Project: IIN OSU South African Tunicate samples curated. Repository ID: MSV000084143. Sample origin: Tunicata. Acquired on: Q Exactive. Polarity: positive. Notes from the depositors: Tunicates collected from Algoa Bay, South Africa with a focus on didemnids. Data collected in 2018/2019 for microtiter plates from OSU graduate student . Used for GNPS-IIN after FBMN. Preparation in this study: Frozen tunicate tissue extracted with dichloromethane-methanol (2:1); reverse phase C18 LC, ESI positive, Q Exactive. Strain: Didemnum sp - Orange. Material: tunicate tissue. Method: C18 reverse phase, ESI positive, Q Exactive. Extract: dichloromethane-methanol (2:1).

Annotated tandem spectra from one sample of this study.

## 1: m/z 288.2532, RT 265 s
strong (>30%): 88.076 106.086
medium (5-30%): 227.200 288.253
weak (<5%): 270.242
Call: Main product ions: 106.086 C4H12NO2+, 88.076 C4H10NO+. [M+H]+ of C16H33NO3: Lauryl diethanolamide, CCCCCCCCCCCC(=O)N(CCO)CCO, or an isomer much like it. Likely class: Fatty Acyls.
Structure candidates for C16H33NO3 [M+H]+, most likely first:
- Lauryl diethanolamide, CCCCCCCCCCCC(=O)N(CCO)CCO, p=0.16
- something else, p=0.84

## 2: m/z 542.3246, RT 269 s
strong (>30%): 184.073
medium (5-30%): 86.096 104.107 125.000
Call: Fragment formulas: 184.073 C5H15NO4P+, 125.000 C2H6O4P+, 104.107 C5H14NO+, 86.096 C5H12N+. LPC 20:5, C28H48NO7P, [M+H]+; lysophosphatidylcholine by its class-specific fragments.

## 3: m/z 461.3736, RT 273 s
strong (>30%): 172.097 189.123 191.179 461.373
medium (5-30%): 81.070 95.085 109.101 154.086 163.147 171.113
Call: Main product ions: 191.179 C14H23+, 189.123 C8H17N2O3+, 172.097 C8H14NO3+, 154.086 C8H12NO2+. Ion C28H49N2O3+, likely [M+H]+ of C28H48N2O3; structure open.

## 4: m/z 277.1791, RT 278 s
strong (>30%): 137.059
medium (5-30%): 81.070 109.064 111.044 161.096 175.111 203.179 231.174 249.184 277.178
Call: Assigned ions: 231.174 C16H23O+, 137.059 C8H9O2+, 111.044 C6H7O2+. Ion formula C17H25O3+; adduct and structure open.

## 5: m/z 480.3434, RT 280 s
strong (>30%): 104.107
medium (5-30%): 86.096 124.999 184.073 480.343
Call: Main product ions: 184.073 C5H15NO4P+, 124.999 C2H6O4P+, 104.107 C5H14NO+, 86.096 C5H12N+. Ion formula C24H51NO6P+; adduct and structure open. Likely class: Glycerophospholipids.

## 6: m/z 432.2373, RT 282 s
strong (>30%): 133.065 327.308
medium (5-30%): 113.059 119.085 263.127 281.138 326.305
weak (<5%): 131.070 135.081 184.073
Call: Fragments: 133.065 C9H9O+, 119.085 C9H11+. Ion C24H34NO6+, likely [M+NH4]+ of C24H30O6; structure open. Likely class: Benzene and substituted derivatives.
Structure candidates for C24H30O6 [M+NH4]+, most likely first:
- Dimethyldibenzylidene sorbitol, Cc1ccc(C2OC3COC(c4ccc(C)c(C)c4)OC3C(C(O)CO)O2)cc1C, p=0.22
- Cc1ccc(C2OCC(C(O)C(O)C3COC(c4ccc(C)c(C)c4)O3)O2)cc1C, p=0.07
- CCc1ccc(C2OC3COC(c4ccc(CC)cc4)OC3C(C(O)CO)O2)cc1, p=0.06
- Cc1cc(C)cc(C2OC3COC(c4cc(C)cc(C)c4)OC3C(C(O)CO)O2)c1, p=0.05
- something else, p=0.60

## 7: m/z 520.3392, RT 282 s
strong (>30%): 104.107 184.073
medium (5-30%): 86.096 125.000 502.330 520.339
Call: Fragment formulas: 184.073 C5H15NO4P+, 104.107 C5H14NO+. Level 3: LPC 18:2 | C26H50NO7P | [M+H]+. Double-bond position and branching are not determined.

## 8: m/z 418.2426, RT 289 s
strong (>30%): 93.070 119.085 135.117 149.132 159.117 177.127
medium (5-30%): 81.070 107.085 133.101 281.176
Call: Fragments: 177.127 C12H17O+, 159.117 C12H15+, 149.132 C11H17+, 135.117 C10H15+. Ion formula C20H36NO8+; adduct and structure open.

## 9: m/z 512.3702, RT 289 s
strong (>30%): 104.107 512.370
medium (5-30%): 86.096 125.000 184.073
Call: Fragment formulas: 184.073 C5H15NO4P+, 104.107 C5H14NO+, 86.096 C5H12N+. Ion formula C25H55NO7P+; adduct and structure open. Likely class: Glycerophospholipids.

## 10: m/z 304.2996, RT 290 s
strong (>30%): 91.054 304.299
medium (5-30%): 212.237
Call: [M]+ of C21H38N: Benzododecinium, CCCCCCCCCCCC[N+](C)(C)Cc1ccccc1, or an isomer much like it. Likely class: Benzene and substituted derivatives.
Structure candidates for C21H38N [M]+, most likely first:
- Benzododecinium, CCCCCCCCCCCC[N+](C)(C)Cc1ccccc1, p=0.97
- something else, p=0.03

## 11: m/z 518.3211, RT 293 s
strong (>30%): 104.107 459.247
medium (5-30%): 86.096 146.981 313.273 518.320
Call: Main product ions: 459.247 C21H41NaO7P+, 146.981 C2H5NaO4P+, 104.107 C5H14NO+. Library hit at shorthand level: LPC 16:0 | C24H50NO7P | [M+Na]+.

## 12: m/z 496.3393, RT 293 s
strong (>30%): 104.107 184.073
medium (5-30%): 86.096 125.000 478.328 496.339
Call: Fragment formulas: 184.073 C5H15NO4P+, 104.107 C5H14NO+, 86.096 C5H12N+. Level 3: LPC 16:0 | C24H50NO7P | [M+H]+.

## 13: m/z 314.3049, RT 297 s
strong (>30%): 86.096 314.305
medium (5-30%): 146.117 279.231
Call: Fragment formulas: 146.117 C7H16NO2+, 86.096 C5H12N+. Best ion formula, uncertain: C19H40NO2+.
Structure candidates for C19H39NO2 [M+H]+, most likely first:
- dodecyl 3-(diethylamino)propanoate, CCCCCCCCCCCCOC(=O)CCN(CC)CC, p=0.25
- something else, p=0.75

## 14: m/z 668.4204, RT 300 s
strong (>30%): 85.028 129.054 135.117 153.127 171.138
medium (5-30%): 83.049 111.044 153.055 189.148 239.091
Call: Peaks explained: 171.138 C10H19O2+, 153.127 C10H17O+, 135.117 C10H15+, 85.028 C4H5O2+. Ion C32H62NO13+, likely [M+NH4]+ of C32H58O13; structure open.
Structure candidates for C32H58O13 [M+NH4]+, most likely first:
- Rha-Rha-C10-C10, CCCCCCCC(CC(=O)O)OC(=O)CC(CCCCCCC)OC1OC(C)C(O)C(O)C1OC1OC(C)C(O)C(O)C1O, p=0.33
- CCCCCCCC(CC(=O)O)OC(=O)CC(CCCCCCC)OC1OC(C)C(O)C(OC2OC(C)C(O)C(O)C2O)C1O, p=0.06
- something else, p=0.61

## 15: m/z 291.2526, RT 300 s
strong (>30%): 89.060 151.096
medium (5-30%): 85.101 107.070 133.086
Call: Peaks explained: 151.096 C6H15O4+, 107.070 C4H11O3+, 85.101 C6H13+. Ion formula C16H35O4+; adduct and structure open.

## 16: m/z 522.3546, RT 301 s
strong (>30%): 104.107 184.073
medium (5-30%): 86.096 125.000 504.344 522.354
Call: Main product ions: 184.073 C5H15NO4P+, 104.107 C5H14NO+. [M+H]+ of LPC 18:1, C26H52NO7P (rule-based lipid annotation). Double-bond position and branching are not determined.

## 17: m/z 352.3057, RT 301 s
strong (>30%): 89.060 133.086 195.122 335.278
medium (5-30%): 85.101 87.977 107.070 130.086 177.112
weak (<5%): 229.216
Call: Ion C18H42NO5+, likely [M+NH4]+ of C18H38O5; structure open. Likely class: Organooxygen compounds.
Structure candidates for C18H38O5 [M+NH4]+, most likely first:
- 2-[2-[2-(2-decoxyethoxy)ethoxy]ethoxy]ethanol, CCCCCCCCCCOCCOCCOCCOCCO, p=0.37
- 2-[2-[2-[2-(8-methylnonoxy)ethoxy]ethoxy]ethoxy]ethanol, CC(C)CCCCCCCOCCOCCOCCOCCO, p=0.05
- something else, p=0.58

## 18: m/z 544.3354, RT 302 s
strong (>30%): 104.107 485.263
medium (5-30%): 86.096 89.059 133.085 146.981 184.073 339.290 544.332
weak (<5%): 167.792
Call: Main product ions: 485.263 C23H43NaO7P+, 104.107 C5H14NO+. LPC 18:1, C26H52NO7P, [M+Na]+ (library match). The chain is known only by its carbons and double bonds.

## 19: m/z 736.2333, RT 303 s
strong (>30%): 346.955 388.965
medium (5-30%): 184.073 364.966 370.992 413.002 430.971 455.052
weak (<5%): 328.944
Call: No confident match or formula.

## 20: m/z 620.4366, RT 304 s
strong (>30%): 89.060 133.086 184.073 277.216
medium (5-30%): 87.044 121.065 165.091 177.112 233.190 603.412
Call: Main product ions: 277.216 C18H29O2+, 233.190 C16H25O+, 133.086 C6H13O3+, 89.060 C4H9O2+. Level 3: related to the [M+NH4]+ ion of Nonoxynol-9, CCCCCCCCCc1ccc(OCCOCCOCCOCCOCCOCCOCCOCCOCCO)cc1, with -CH2 (-14.0157 Da). That gives C32H58O10 ([M+NH4]+). Treat the relationship as a lead only.
